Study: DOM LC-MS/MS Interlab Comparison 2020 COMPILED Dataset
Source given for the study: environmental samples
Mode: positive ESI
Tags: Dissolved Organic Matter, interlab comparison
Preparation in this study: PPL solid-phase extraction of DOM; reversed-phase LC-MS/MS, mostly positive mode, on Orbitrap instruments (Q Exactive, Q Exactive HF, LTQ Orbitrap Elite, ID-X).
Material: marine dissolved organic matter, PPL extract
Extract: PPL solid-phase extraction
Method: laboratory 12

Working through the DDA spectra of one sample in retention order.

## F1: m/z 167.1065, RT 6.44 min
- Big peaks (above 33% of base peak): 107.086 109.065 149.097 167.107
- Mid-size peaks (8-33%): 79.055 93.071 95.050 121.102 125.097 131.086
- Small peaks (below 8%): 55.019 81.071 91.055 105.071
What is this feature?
Ion formula C10H15O2+; adduct and structure open.
Peak formulas, by exact mass: 167.107 C10H15O2+ precursor; 149.097 C10H13O+ (H2O lost); 131.086 C10H11+ (2 H2O lost); 125.097 C8H13O+ (C2H2O lost); 109.065 C7H9O+ (C3H6O lost); 107.086 C8H11+ (C2H4O2 lost); 105.071 C8H9+ (C2H6O2 lost); 95.050 C6H7O+ (C4H8O lost); 93.071 C7H9+ (C3H6O2 lost); 91.055 C7H7+ (C3H8O2 lost); 81.071 C6H9+ (C4H6O2 lost); 79.055 C6H7+ (C4H8O2 lost); 55.019 C3H3O+ (C7H12O lost)

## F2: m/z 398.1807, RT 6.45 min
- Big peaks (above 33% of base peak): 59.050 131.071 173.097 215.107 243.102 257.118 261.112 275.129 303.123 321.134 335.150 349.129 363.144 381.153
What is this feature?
Ion C19H28NO8+, likely [M+NH4]+ of C19H24O8; structure open.
Peak formulas, by exact mass: 363.144 C19H23O7+ (H2O + NH3 lost); 349.129 C18H21O7+ (CH7NO lost); 335.150 C18H23O6+ (CH5NO2 lost); 321.134 C17H21O6+ (C2H7NO2 lost); 303.123 C17H19O5+ (C2H9NO3 lost); 275.129 C16H19O4+ (C3H9NO4 lost); 261.112 C15H17O4+ (C4H11NO4 lost); 257.118 C16H17O3+ (C3H11NO5 lost); 215.107 C14H15O2+ (C5H13NO6 lost); 173.097 C12H13O+; 131.071 C6H11O3+; 59.050 C3H7O+

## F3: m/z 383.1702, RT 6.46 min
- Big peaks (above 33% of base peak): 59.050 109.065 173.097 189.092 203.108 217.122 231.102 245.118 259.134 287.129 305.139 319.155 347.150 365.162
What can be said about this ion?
Ion C19H27O8+, likely [M+H]+ of C19H26O8; structure open.
Peak formulas, by exact mass: 365.162 C19H25O7+ (H2O lost); 347.150 C19H23O6+ (2 H2O lost); 319.155 C18H23O5+ (CH2O2 + H2O lost); 305.139 C17H21O5+ (C2H6O3 lost); 287.129 C17H19O4+ (C2H8O4 lost); 259.134 C16H19O3+ (C3H8O5 lost); 245.118 C15H17O3+ (C4H10O5 lost); 231.102 C14H15O3+ (C5H12O5 lost); 217.122 C14H17O2+ (C5H10O6 lost); 203.108 C13H15O2+ (C6H12O6 lost); 189.092 C12H13O2+ (C7H14O6 lost); 173.097 C12H13O+; 109.065 C7H9O+; 59.050 C3H7O+

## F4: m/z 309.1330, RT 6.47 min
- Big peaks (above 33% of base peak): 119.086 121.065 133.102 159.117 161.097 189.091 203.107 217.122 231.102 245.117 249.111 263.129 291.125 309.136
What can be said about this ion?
Ion C16H21O6+, likely [M+H]+ of C16H20O6; structure open.
Peak formulas, by exact mass: 309.136 C16H21O6+ precursor; 291.125 C16H19O5+ (H2O lost); 263.129 C15H19O4+ (CH2O2 lost); 231.102 C14H15O3+ (C2H6O3 lost); 217.122 C14H17O2+ (C2H4O4 lost); 203.107 C13H15O2+ (C3H6O4 lost); 189.091 C12H13O2+ (C4H8O4 lost); 161.097 C11H13O+ (C5H8O5 lost); 159.117 C12H15+ (C4H6O6 lost); 121.065 C8H9O+ (C8H12O5 lost); 119.086 C9H11+ (C7H10O6 lost)

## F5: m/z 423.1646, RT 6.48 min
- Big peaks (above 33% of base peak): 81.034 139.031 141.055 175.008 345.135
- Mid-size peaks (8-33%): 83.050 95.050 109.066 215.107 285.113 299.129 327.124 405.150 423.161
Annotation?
Ion C21H27O9+, likely [M+H]+ of C21H26O9; structure open.
Peak formulas, by exact mass: 345.135 C19H21O6+ (C2H6O3 lost); 327.124 C19H19O5+ (C2H8O4 lost); 299.129 C18H19O4+ (C3H8O5 lost); 285.113 C17H17O4+ (C4H10O5 lost); 215.107 C14H15O2+; 141.055 C7H9O3+; 109.066 C7H9O+; 95.050 C6H7O+; 83.050 C5H7O+; 81.034 C5H5O+

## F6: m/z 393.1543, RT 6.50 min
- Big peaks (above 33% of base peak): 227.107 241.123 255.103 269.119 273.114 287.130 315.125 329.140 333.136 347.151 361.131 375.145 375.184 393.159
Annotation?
Ion C20H25O8+, likely [M+H]+ of C20H24O8; structure open.
Peak formulas, by exact mass: 393.159 C20H25O8+ precursor; 375.145 C20H23O7+ (H2O lost); 361.131 C19H21O7+ (CH4O lost); 347.151 C19H23O6+ (CH2O2 lost); 333.136 C18H21O6+ (C2H4O2 lost); 329.140 C19H21O5+ (CH2O2 + H2O lost); 315.125 C18H19O5+ (C2H6O3 lost); 287.130 C17H19O4+ (C3H6O4 lost); 273.114 C16H17O4+ (C4H8O4 lost); 269.119 C17H17O3+ (C3H8O5 lost); 255.103 C16H15O3+ (C4H10O5 lost); 241.123 C16H17O2+ (C4H8O6 lost); 227.107 C15H15O2+ (C5H10O6 lost)

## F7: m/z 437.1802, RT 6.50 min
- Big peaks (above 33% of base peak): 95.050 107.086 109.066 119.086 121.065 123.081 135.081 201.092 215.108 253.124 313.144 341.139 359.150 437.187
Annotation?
Not annotated.

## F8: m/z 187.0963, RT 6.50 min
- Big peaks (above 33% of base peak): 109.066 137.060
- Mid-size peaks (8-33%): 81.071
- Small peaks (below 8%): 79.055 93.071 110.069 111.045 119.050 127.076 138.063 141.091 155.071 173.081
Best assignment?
Ion formula C9H15O4+; adduct and structure open.
Peak formulas, by exact mass: 155.071 C8H11O3+ (CH4O lost); 137.060 C8H9O2+ (CH6O2 lost); 127.076 C7H11O2+ (C2H4O2 lost); 111.045 C6H7O2+ (C3H8O2 lost); 109.066 C7H9O+ (C2H6O3 lost); 81.071 C6H9+ (C3H6O4 lost)
